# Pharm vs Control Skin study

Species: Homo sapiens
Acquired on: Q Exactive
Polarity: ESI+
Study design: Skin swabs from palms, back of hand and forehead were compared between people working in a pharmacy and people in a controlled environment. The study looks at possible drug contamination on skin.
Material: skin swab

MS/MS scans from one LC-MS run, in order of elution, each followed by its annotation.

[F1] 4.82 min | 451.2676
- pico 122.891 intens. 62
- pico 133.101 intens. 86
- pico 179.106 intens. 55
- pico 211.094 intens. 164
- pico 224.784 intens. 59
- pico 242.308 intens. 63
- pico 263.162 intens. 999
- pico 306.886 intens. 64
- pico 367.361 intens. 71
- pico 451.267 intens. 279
No annotation.

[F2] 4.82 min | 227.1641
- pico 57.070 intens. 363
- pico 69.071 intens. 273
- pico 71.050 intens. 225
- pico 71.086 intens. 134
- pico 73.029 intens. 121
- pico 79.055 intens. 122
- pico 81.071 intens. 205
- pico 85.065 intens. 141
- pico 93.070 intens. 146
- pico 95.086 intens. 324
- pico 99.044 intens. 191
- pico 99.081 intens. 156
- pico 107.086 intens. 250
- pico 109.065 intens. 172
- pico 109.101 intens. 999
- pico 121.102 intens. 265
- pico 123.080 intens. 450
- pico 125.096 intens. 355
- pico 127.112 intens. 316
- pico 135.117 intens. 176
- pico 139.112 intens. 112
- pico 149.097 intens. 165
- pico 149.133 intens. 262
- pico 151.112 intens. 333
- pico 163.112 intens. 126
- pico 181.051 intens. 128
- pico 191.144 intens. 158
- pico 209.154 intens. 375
Ion C13H23O3+, likely [M+H]+ of C13H22O3; structure open.
Fragment ions: 209.154 C13H21O2+ (H2O lost); 191.144 C13H19O+ (2 H2O lost); 163.112 C11H15O+ (C2H8O2 lost); 151.112 C10H15O+ (C3H8O2 lost); 149.133 C11H17+ (C2H6O3 lost); 149.097 C10H13O+ (C3H10O2 lost); 139.112 C9H15O+ (C4H8O2 lost); 135.117 C10H15+ (C3H8O3 lost); 127.112 C8H15O+ (C5H8O2 lost); 125.096 C8H13O+ (C5H10O2 lost); 123.080 C8H11O+ (C5H12O2 lost); 121.102 C9H13+ (C4H10O3 lost); 109.101 C8H13+ (C5H10O3 lost); 109.065 C7H9O+ (C6H14O2 lost); 107.086 C8H11+ (C5H12O3 lost); 99.081 C6H11O+ (C7H12O2 lost); 99.044 C5H7O2+ (C8H16O lost); 95.086 C7H11+ (C6H12O3 lost); 93.070 C7H9+ (C6H14O3 lost); 85.065 C5H9O+ (C8H14O2 lost); 81.071 C6H9+ (C7H14O3 lost); 79.055 C6H7+ (C7H16O3 lost); 73.029 C3H5O2+ (C10H18O lost); 71.086 C5H11+ (C8H12O3 lost); 71.050 C4H7O+ (C9H16O2 lost); 69.071 C5H9+ (C8H14O3 lost); 57.070 C4H9+ (C9H14O3 lost)

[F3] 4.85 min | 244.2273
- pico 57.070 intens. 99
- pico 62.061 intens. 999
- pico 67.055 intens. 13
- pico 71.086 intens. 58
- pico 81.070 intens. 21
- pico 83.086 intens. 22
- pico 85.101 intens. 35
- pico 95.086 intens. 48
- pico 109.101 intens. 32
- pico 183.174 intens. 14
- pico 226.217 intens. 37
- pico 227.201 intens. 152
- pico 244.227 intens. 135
Neutral formula C14H29NO2 ([M+H]+); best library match N-lauroylethanolamine, SMILES CCCCCCCCCCCC(=O)NCCO. Chain, branch and double-bond positions are not determined. Belongs to Organic nitrogen compounds / Organonitrogen compounds.
Fragment ions: 244.227 C14H30NO2+ (precursor); 227.201 C14H27O2+ (NH3 lost); 226.217 C14H28NO+ (H2O lost); 183.174 C12H23O+ (C2H7NO lost); 109.101 C8H13+ (C6H17NO2 lost); 95.086 C7H11+ (C7H19NO2 lost); 81.070 C6H9+ (C8H21NO2 lost); 71.086 C5H11+ (C9H19NO2 lost); 67.055 C5H7+ (C9H23NO2 lost); 62.061 C2H8NO+ (C12H22O lost); 57.070 C4H9+ (C10H21NO2 lost)

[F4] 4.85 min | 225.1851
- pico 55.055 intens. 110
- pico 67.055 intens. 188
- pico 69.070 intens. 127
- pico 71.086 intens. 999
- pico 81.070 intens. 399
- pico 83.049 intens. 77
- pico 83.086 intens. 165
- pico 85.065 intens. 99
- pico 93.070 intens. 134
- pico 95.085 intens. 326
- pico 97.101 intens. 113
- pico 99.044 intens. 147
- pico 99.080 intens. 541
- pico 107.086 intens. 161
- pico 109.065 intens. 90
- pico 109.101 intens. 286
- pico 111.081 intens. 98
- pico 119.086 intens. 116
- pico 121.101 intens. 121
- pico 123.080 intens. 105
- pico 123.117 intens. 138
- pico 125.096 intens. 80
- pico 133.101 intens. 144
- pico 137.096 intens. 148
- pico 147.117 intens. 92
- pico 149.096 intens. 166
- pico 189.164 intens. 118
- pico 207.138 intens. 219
Composition C14H25O2+; not identified further.
Fragment ions: 189.164 C14H21+ (2 H2O lost); 147.117 C11H15+ (C3H10O2 lost); 137.096 C9H13O+ (C5H12O lost); 125.096 C8H13O+ (C6H12O lost); 123.117 C9H15+ (C5H10O2 lost); 123.080 C8H11O+ (C6H14O lost); 121.101 C9H13+ (C5H12O2 lost); 119.086 C9H11+ (C5H14O2 lost); 111.081 C7H11O+ (C7H14O lost); 109.101 C8H13+ (C6H12O2 lost); 109.065 C7H9O+ (C7H16O lost); 107.086 C8H11+ (C6H14O2 lost); 99.080 C6H11O+ (C8H14O lost); 99.044 C5H7O2+ (C9H18 lost); 97.101 C7H13+ (C7H12O2 lost); 95.085 C7H11+ (C7H14O2 lost); 93.070 C7H9+ (C7H16O2 lost); 85.065 C5H9O+ (C9H16O lost); 83.086 C6H11+ (C8H14O2 lost); 83.049 C5H7O+ (C9H18O lost); 81.070 C6H9+ (C8H16O2 lost); 71.086 C5H11+ (C9H14O2 lost); 69.070 C5H9+ (C9H16O2 lost); 67.055 C5H7+ (C9H18O2 lost); 55.055 C4H7+ (C10H18O2 lost)

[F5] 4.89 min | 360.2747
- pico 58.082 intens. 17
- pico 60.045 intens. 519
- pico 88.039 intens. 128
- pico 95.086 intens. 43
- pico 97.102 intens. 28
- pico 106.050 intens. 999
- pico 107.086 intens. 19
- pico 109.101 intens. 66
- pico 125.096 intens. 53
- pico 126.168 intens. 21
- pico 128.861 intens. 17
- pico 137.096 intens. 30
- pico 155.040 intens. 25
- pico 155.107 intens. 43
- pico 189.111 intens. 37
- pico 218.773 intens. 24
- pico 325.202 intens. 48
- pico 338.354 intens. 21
Ion C19H38NO5+, likely [M+H]+ of C19H37NO5; structure open. Class: Carboxylic acids and derivatives.
Fragment ions: 155.107 C9H15O2+; 125.096 C8H13O+; 109.101 C8H13+; 106.050 C3H8NO3+; 95.086 C7H11+; 88.039 C3H6NO2+; 60.045 C2H6NO+
Candidates for C19H37NO5 [M+H]+, with the chance of each: 10% O=C(CCCCCCCCCCCCCCCO)NC(CO)C(=O)O (in silico); 4% 3-hydroxyhexadecanoyl serine, CCCCCCCCCCCCCC(O)CC(=O)NC(CO)C(=O)O (in silico); 86% none of these

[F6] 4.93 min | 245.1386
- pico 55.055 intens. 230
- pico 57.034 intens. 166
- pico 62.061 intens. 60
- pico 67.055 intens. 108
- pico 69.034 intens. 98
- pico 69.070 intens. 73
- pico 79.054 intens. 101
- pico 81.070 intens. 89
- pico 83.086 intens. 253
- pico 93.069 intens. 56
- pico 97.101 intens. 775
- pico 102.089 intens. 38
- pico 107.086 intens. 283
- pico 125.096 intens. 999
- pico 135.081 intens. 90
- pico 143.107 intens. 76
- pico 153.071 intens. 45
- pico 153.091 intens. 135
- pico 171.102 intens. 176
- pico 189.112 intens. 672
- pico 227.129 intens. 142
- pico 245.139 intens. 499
Composition C12H21O5+; not identified further.
Fragment ions: 245.139 C12H21O5+ (precursor); 227.129 C12H19O4+ (H2O lost); 189.112 C9H17O4+ (C3H4O lost); 171.102 C9H15O3+ (C3H6O2 lost); 153.091 C9H13O2+ (C3H8O3 lost); 143.107 C8H15O2+ (C4H6O3 lost); 135.081 C9H11O+ (C3H10O4 lost); 125.096 C8H13O+ (C4H8O4 lost); 107.086 C8H11+ (C4H10O5 lost); 97.101 C7H13+ (C5H8O5 lost); 93.069 C7H9+ (C5H12O5 lost); 83.086 C6H11+ (C6H10O5 lost); 81.070 C6H9+ (C6H12O5 lost); 79.054 C6H7+ (C6H14O5 lost); 69.070 C5H9+ (C7H12O5 lost); 69.034 C4H5O+ (C8H16O4 lost); 67.055 C5H7+ (C7H14O5 lost); 57.034 C3H5O+ (C9H16O4 lost); 55.055 C4H7+ (C8H14O5 lost)

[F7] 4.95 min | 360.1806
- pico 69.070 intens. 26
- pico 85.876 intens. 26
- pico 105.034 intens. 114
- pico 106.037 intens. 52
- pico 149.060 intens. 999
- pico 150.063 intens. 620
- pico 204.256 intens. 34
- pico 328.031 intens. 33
Not annotated.

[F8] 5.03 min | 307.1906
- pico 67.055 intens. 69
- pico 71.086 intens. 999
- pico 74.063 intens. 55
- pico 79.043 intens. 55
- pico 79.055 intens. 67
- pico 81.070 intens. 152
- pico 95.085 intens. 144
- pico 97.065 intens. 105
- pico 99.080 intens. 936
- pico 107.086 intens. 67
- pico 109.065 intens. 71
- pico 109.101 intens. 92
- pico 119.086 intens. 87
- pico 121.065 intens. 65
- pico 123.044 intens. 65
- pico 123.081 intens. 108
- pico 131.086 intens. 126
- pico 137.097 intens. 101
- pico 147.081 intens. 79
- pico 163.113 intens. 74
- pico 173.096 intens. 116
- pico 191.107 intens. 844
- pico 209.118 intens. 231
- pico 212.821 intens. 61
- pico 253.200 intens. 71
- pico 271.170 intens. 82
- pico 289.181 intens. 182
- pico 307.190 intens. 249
Composition C18H27O4+; not identified further.
Fragment ions: 307.190 C18H27O4+ (precursor); 289.181 C18H25O3+ (H2O lost); 271.170 C18H23O2+ (2 H2O lost); 209.118 C12H17O3+ (C6H10O lost); 191.107 C12H15O2+ (C6H12O2 lost); 173.096 C12H13O+ (C6H14O3 lost); 163.113 C11H15O+ (C7H12O3 lost); 147.081 C10H11O+ (C8H16O3 lost); 137.097 C9H13O+ (C9H14O3 lost); 131.086 C10H11+ (C8H16O4 lost); 123.081 C8H11O+ (C10H16O3 lost); 123.044 C7H7O2+ (C11H20O2 lost); 121.065 C8H9O+ (C10H18O3 lost); 119.086 C9H11+ (C9H16O4 lost); 109.101 C8H13+ (C10H14O4 lost); 109.065 C7H9O+ (C11H18O3 lost); 107.086 C8H11+; 99.080 C6H11O+; 97.065 C6H9O+; 95.085 C7H11+; 81.070 C6H9+; 79.055 C6H7+; 71.086 C5H11+; 67.055 C5H7+

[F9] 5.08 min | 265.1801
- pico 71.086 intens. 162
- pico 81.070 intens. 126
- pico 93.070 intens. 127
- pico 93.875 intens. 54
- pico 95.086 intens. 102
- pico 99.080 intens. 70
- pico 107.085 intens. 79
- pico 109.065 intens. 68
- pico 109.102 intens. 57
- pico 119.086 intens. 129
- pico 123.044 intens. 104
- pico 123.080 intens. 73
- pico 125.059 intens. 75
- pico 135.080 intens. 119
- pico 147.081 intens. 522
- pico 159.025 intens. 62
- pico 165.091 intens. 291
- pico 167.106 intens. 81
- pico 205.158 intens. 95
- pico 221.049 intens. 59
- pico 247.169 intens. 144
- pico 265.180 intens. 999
Composition C16H25O3+; not identified further.
Fragment ions: 265.180 C16H25O3+ (precursor); 247.169 C16H23O2+ (H2O lost); 205.158 C14H21O+ (C2H4O2 lost); 165.091 C10H13O2+ (C6H12O lost); 147.081 C10H11O+ (C6H14O2 lost); 135.080 C9H11O+ (C7H14O2 lost); 125.059 C7H9O2+ (C9H16O lost); 123.080 C8H11O+ (C8H14O2 lost); 123.044 C7H7O2+ (C9H18O lost); 119.086 C9H11+ (C7H14O3 lost); 109.102 C8H13+ (C8H12O3 lost); 109.065 C7H9O+ (C9H16O2 lost); 107.085 C8H11+ (C8H14O3 lost); 99.080 C6H11O+ (C10H14O2 lost); 95.086 C7H11+ (C9H14O3 lost); 93.070 C7H9+ (C9H16O3 lost); 81.070 C6H9+ (C10H16O3 lost); 71.086 C5H11+ (C11H14O3 lost)

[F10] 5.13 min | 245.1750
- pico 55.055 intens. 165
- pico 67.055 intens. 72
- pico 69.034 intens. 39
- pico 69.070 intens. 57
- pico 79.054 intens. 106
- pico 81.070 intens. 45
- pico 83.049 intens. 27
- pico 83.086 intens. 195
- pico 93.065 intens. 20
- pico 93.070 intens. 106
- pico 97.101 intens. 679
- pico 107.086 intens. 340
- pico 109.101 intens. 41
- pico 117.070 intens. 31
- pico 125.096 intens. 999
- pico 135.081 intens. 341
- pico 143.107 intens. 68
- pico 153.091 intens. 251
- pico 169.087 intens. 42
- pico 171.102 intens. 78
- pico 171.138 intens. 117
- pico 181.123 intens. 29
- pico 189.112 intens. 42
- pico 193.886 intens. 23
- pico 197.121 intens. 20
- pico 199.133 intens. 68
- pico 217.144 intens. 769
Neutral formula C13H24O4 ([M+H]+); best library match Diethyl azelate, SMILES CCOC(=O)CCCCCCCC(=O)OCC. Belongs to Lipids and lipid-like molecules / Fatty Acyls.
Fragment ions: 217.144 C11H21O4+ (C2H4 lost); 199.133 C11H19O3+ (C2H6O lost); 171.138 C10H19O2+ (C3H6O2 lost); 171.102 C9H15O3+ (C4H10O lost); 143.107 C8H15O2+ (C5H10O2 lost); 125.096 C8H13O+ (C5H12O3 lost); 117.070 C9H9+ (C4H16O4 lost); 109.101 C8H13+ (C5H12O4 lost); 107.086 C8H11+ (C5H14O4 lost); 97.101 C7H13+ (C6H12O4 lost); 93.070 C7H9+ (C6H16O4 lost); 83.086 C6H11+ (C7H14O4 lost); 83.049 C5H7O+ (C8H18O3 lost); 81.070 C6H9+ (C7H16O4 lost)

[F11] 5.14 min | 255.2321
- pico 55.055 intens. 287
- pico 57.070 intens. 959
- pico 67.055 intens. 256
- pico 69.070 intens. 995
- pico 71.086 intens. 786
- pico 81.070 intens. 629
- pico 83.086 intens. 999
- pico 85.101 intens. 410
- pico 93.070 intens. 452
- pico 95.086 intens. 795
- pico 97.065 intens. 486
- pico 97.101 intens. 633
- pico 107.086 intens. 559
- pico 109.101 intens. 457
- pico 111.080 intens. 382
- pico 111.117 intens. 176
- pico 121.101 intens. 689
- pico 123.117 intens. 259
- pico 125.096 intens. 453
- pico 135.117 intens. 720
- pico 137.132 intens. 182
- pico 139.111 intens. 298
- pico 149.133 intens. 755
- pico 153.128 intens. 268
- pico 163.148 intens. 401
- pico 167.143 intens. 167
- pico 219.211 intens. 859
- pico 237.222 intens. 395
Composition C16H31O2+; not identified further. Class: Fatty Acyls.
Fragment ions: 237.222 C16H29O+ (H2O lost); 219.211 C16H27+ (2 H2O lost); 167.143 C11H19O+ (C5H12O lost); 153.128 C10H17O+ (C6H14O lost); 139.111 C9H15O+ (C7H16O lost); 137.132 C10H17+ (C6H14O2 lost); 135.117 C10H15+ (C6H16O2 lost); 125.096 C8H13O+ (C8H18O lost); 123.117 C9H15+ (C7H16O2 lost); 121.101 C9H13+ (C7H18O2 lost); 111.117 C8H15+ (C8H16O2 lost); 111.080 C7H11O+ (C9H20O lost); 109.101 C8H13+ (C8H18O2 lost); 107.086 C8H11+ (C8H20O2 lost); 97.101 C7H13+ (C9H18O2 lost); 97.065 C6H9O+ (C10H22O lost); 95.086 C7H11+ (C9H20O2 lost); 93.070 C7H9+ (C9H22O2 lost); 85.101 C6H13+ (C10H18O2 lost); 83.086 C6H11+ (C10H20O2 lost); 81.070 C6H9+ (C10H22O2 lost); 71.086 C5H11+ (C11H20O2 lost); 69.070 C5H9+ (C11H22O2 lost); 67.055 C5H7+ (C11H24O2 lost); 57.070 C4H9+ (C12H22O2 lost); 55.055 C4H7+

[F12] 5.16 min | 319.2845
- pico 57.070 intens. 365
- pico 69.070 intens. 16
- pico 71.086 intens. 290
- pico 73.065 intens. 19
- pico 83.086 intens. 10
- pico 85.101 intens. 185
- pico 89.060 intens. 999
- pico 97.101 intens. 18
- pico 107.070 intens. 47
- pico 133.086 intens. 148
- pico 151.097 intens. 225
Putatively Triethylene Glycol Monododecyl Ether (C18H38O4, [M+H]+): CCCCCCCCCCCCOCCOCCOCCO Chain, branch and double-bond positions are not determined.
Fragment ions: 151.097 C6H15O4+ (C12H24 lost); 107.070 C4H11O3+; 97.101 C7H13+; 85.101 C6H13+; 73.065 C4H9O+; 71.086 C5H11+; 57.070 C4H9+

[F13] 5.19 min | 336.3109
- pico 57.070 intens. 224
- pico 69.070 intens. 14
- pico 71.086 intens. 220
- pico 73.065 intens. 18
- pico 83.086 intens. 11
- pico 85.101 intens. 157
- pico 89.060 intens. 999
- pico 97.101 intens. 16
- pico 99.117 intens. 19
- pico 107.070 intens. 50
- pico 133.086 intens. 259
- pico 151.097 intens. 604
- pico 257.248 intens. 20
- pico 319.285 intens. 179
Triethylene Glycol Monododecyl Ether, CCCCCCCCCCCCOCCOCCOCCO or a close isomer (C18H38O4, [M+NH4]+). Class: Organooxygen compounds.
Fragment ions: 319.285 C18H39O4+ (NH3 lost); 151.097 C6H15O4+ (C12H27N lost); 107.070 C4H11O3+; 85.101 C6H13+; 71.086 C5H11+; 57.070 C4H9+
Candidates for C18H38O4 [M+NH4]+, with the chance of each: 36% Triethylene Glycol Monododecyl Ether, CCCCCCCCCCCCOCCOCCOCCO; 6% 2-[2-[2-(10-methylundecoxy)ethoxy]ethoxy]ethanol, CC(C)CCCCCCCCCOCCOCCOCCO; 5% 2-[2-[2-(3-methylundecoxy)ethoxy]ethoxy]ethanol, CCCCCCCCC(C)CCOCCOCCOCCO; 4% 2-[2-[2-(9-methylundecoxy)ethoxy]ethoxy]ethanol, CCC(C)CCCCCCCCOCCOCCOCCO; 3% 2-[2-[2-(5-methylundecoxy)ethoxy]ethoxy]ethanol, CCCCCCC(C)CCCCOCCOCCOCCO; 46% none of these

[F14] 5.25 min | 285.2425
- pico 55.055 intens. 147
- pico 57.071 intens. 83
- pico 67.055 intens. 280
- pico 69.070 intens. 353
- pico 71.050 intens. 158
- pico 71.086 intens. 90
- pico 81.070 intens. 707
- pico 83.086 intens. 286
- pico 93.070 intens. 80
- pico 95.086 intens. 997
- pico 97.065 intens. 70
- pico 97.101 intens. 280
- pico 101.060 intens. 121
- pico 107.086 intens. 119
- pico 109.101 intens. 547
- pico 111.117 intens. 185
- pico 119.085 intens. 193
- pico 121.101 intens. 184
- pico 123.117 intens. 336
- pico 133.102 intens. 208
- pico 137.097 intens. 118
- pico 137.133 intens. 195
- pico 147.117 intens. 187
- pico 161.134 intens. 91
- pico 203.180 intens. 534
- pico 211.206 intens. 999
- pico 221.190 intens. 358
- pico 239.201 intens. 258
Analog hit: FA 18:1 | [M+H]+ | delta +1.9793 | +O -CH2. (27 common, 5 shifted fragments) So [M+H]+ of C17H32O3. Treat the relationship as a lead only.
Fragment ions: 221.190 C15H25O+ (C2H8O2 lost); 147.117 C11H15+ (C6H18O3 lost); 137.133 C10H17+ (C7H16O3 lost); 137.097 C9H13O+ (C8H20O2 lost); 133.102 C10H13+ (C7H20O3 lost); 123.117 C9H15+ (C8H18O3 lost); 121.101 C9H13+ (C8H20O3 lost); 119.085 C9H11+ (C8H22O3 lost); 111.117 C8H15+ (C9H18O3 lost); 109.101 C8H13+ (C9H20O3 lost); 107.086 C8H11+ (C9H22O3 lost); 101.060 C5H9O2+ (C12H24O lost); 97.101 C7H13+ (C10H20O3 lost); 97.065 C6H9O+ (C11H24O2 lost); 95.086 C7H11+ (C10H22O3 lost); 93.070 C7H9+ (C10H24O3 lost); 83.086 C6H11+; 81.070 C6H9+; 71.086 C5H11+; 71.050 C4H7O+; 69.070 C5H9+; 67.055 C5H7+; 57.071 C4H9+; 55.055 C4H7+

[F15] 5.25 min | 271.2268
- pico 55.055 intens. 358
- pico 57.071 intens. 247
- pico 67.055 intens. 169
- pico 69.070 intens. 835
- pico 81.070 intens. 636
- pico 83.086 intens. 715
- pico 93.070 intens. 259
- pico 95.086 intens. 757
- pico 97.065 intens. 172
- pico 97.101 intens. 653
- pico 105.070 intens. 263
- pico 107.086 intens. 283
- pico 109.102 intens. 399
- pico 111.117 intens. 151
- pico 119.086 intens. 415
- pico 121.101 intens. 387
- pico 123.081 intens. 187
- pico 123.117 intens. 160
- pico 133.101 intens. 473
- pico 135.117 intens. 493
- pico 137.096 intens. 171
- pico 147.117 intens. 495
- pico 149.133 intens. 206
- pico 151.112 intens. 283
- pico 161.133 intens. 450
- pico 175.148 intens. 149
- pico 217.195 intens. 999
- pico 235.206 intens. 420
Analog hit: 16-hydroxypalmitic acid | O=C(O)CCCCCCCCCCCCCCCO | [M+H]+ | delta -2.0157 | -H2. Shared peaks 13, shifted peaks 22. Formula C16H30O3, [M+H]+. Likely change: two fewer hydrogens (one more ring or double bond). Treat the relationship as a lead only.
Fragment ions: 235.206 C16H27O+ (2 H2O lost); 217.195 C16H25+ (3 H2O lost); 175.148 C13H19+ (C3H12O3 lost); 149.133 C11H17+ (C5H14O3 lost); 147.117 C11H15+ (C5H16O3 lost); 137.096 C9H13O+ (C7H18O2 lost); 135.117 C10H15+ (C6H16O3 lost); 133.101 C10H13+ (C6H18O3 lost); 123.117 C9H15+ (C7H16O3 lost); 123.081 C8H11O+ (C8H20O2 lost); 121.101 C9H13+ (C7H18O3 lost); 119.086 C9H11+ (C7H20O3 lost); 111.117 C8H15+ (C8H16O3 lost); 109.102 C8H13+ (C8H18O3 lost); 107.086 C8H11+ (C8H20O3 lost); 105.070 C8H9+ (C8H22O3 lost); 97.101 C7H13+ (C9H18O3 lost); 97.065 C6H9O+ (C10H22O2 lost); 95.086 C7H11+ (C9H20O3 lost); 93.070 C7H9+ (C9H22O3 lost); 83.086 C6H11+ (C10H20O3 lost); 81.070 C6H9+ (C10H22O3 lost); 69.070 C5H9+; 67.055 C5H7+; 57.071 C4H9+; 55.055 C4H7+

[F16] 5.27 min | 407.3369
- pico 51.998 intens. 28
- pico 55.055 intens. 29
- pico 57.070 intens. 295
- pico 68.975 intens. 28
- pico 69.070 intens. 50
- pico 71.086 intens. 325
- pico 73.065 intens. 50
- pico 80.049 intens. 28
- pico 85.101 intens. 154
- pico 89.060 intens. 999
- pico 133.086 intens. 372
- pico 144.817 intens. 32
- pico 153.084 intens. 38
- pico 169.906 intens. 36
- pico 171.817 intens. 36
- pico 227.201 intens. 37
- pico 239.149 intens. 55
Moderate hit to Laureth-5, CCCCCCCCCCCCOCCOCCOCCOCCOCCO; C22H46O6 as [M+H]+. The formula is firmer than the structure. The spectrum does not place double bonds or branches. Class: Organooxygen compounds.
Fragment ions: 239.149 C10H23O6+ (C12H24 lost); 85.101 C6H13+; 73.065 C4H9O+; 71.086 C5H11+; 69.070 C5H9+; 57.070 C4H9+

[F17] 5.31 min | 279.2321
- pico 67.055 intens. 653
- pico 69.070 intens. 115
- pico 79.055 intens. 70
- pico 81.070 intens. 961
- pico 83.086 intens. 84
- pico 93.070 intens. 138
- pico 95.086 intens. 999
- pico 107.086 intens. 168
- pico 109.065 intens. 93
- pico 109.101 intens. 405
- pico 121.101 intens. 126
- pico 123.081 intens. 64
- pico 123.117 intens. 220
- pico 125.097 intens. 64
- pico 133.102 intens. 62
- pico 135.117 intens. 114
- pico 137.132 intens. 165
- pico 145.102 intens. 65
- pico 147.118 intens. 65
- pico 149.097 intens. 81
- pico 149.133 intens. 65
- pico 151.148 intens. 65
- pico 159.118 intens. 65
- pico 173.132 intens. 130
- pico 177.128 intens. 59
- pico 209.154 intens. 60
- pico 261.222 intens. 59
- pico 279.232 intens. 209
Composition C18H31O2+; not identified further. Class: Fatty Acyls.
Fragment ions: 279.232 C18H31O2+ (precursor); 261.222 C18H29O+ (H2O lost); 209.154 C13H21O2+ (C5H10 lost); 177.128 C12H17O+ (C6H14O lost); 151.148 C11H19+ (C7H12O2 lost); 149.133 C11H17+ (C7H14O2 lost); 149.097 C10H13O+ (C8H18O lost); 147.118 C11H15+ (C7H16O2 lost); 145.102 C11H13+ (C7H18O2 lost); 137.132 C10H17+ (C8H14O2 lost); 135.117 C10H15+ (C8H16O2 lost); 133.102 C10H13+ (C8H18O2 lost); 125.097 C8H13O+ (C10H18O lost); 123.117 C9H15+ (C9H16O2 lost); 123.081 C8H11O+ (C10H20O lost); 121.101 C9H13+ (C9H18O2 lost); 109.101 C8H13+ (C10H18O2 lost); 109.065 C7H9O+ (C11H22O lost); 107.086 C8H11+ (C10H20O2 lost); 95.086 C7H11+ (C11H20O2 lost); 93.070 C7H9+ (C11H22O2 lost); 83.086 C6H11+ (C12H20O2 lost); 81.070 C6H9+ (C12H22O2 lost); 79.055 C6H7+; 69.070 C5H9+; 67.055 C5H7+

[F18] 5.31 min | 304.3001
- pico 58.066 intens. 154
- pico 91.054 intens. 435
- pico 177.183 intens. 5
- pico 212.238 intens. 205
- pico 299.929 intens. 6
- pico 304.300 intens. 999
Benzododecinium, CCCCCCCCCCCC[N+](C)(C)Cc1ccccc1 or a close isomer (C21H38N, [M]+). Class: Benzene and substituted derivatives.
Fragment ions: 304.300 C21H38N+ (precursor); 212.238 C14H30N+ (C7H8 lost); 91.054 C7H7+; 58.066 C3H8N+
Candidates for C21H38N [M]+, with the chance of each: 97% Benzododecinium, CCCCCCCCCCCC[N+](C)(C)Cc1ccccc1; 3% none of these

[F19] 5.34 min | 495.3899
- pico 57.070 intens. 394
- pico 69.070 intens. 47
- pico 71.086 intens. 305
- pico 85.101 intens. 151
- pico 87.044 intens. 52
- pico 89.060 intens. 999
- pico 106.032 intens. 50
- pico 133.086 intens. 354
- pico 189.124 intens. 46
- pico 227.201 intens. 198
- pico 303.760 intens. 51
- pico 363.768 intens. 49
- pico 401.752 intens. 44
Ion C26H55O8+, likely [M+H]+ of C26H54O8; structure open. Class: Organooxygen compounds.
Fragment ions: 227.201 C14H27O2+; 133.086 C6H13O3+; 89.060 C4H9O2+; 87.044 C4H7O2+; 85.101 C6H13+; 71.086 C5H11+; 69.070 C5H9+; 57.070 C4H9+
Candidates for C26H54O8 [M+H]+, with the chance of each: 50% Dodecylheptaglycol, CCCCCCCCCCCCOCCOCCOCCOCCOCCOCCOCCO; 50% none of these

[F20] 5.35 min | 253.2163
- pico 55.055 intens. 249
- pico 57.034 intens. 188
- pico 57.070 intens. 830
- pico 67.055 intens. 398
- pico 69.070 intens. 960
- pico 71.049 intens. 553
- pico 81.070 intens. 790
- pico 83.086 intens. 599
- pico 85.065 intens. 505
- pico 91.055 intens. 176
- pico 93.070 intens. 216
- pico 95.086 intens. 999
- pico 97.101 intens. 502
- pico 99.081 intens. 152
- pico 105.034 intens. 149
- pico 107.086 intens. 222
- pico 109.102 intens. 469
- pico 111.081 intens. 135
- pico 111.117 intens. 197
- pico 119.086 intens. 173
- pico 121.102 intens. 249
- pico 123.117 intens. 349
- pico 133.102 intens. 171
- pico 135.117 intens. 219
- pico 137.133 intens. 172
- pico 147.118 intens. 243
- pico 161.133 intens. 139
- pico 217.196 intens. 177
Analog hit: FA 18:1 | [M+H]+ | delta -30.0470 | -C2H6. (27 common, 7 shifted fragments) Likely C16H28O2, observed as [M+H]+. Treat the relationship as a lead only.
Fragment ions: 217.196 C16H25+ (2 H2O lost); 137.133 C10H17+ (C6H12O2 lost); 135.117 C10H15+ (C6H14O2 lost); 133.102 C10H13+ (C6H16O2 lost); 123.117 C9H15+ (C7H14O2 lost); 121.102 C9H13+ (C7H16O2 lost); 119.086 C9H11+ (C7H18O2 lost); 111.117 C8H15+ (C8H14O2 lost); 111.081 C7H11O+ (C9H18O lost); 109.102 C8H13+ (C8H16O2 lost); 107.086 C8H11+ (C8H18O2 lost); 99.081 C6H11O+ (C10H18O lost); 97.101 C7H13+ (C9H16O2 lost); 95.086 C7H11+ (C9H18O2 lost); 93.070 C7H9+ (C9H20O2 lost); 91.055 C7H7+ (C9H22O2 lost); 85.065 C5H9O+ (C11H20O lost); 83.086 C6H11+ (C10H18O2 lost); 81.070 C6H9+ (C10H20O2 lost); 71.049 C4H7O+ (C12H22O lost); 69.070 C5H9+ (C11H20O2 lost); 67.055 C5H7+ (C11H22O2 lost); 57.070 C4H9+ (C12H20O2 lost); 57.034 C3H5O+ (C13H24O lost); 55.055 C4H7+ (C12H22O2 lost)

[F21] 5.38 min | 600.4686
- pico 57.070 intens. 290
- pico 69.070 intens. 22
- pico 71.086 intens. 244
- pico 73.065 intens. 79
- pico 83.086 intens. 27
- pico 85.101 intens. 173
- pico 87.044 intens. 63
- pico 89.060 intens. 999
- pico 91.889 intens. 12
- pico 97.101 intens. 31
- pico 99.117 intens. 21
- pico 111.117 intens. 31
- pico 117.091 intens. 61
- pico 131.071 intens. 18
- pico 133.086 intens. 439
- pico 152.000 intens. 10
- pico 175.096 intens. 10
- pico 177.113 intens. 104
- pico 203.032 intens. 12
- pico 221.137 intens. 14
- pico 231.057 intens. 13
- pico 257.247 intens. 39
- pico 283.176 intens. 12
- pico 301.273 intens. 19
[M+NH4]+, C30H62O10, CCCCCCCCCCCCOCCOCCOCCOCCOCCOCCOCCOCCOCCO, Polidocanol [level 2] Chain, branch and double-bond positions are not determined. Compound class: Organic oxygen compounds > Organooxygen compounds.
Fragment ions: 257.247 C16H33O2+; 177.113 C8H17O4+; 175.096 C8H15O4+; 133.086 C6H13O3+; 131.071 C6H11O3+; 117.091 C6H13O2+; 111.117 C8H15+; 99.117 C7H15+; 97.101 C7H13+; 89.060 C4H9O2+; 87.044 C4H7O2+; 85.101 C6H13+; 83.086 C6H11+; 73.065 C4H9O+; 71.086 C5H11+; 69.070 C5H9+; 57.070 C4H9+

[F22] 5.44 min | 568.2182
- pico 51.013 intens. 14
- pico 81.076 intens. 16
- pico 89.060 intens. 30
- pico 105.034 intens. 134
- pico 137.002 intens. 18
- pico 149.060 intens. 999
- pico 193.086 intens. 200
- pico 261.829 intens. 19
Ion C30H34NO10+, likely [M+NH4]+ of C30H30O10; structure open.
Fragment ions: 193.086 C11H13O3+; 149.060 C9H9O2+; 105.034 C7H5O+
Candidates for C30H30O10 [M+NH4]+, with the chance of each: 19% O=C(OCCOCCOC(=O)c1ccccc1C(=O)OCCOCCOC(=O)c1ccccc1)c1ccccc1 (in silico); 81% none of these
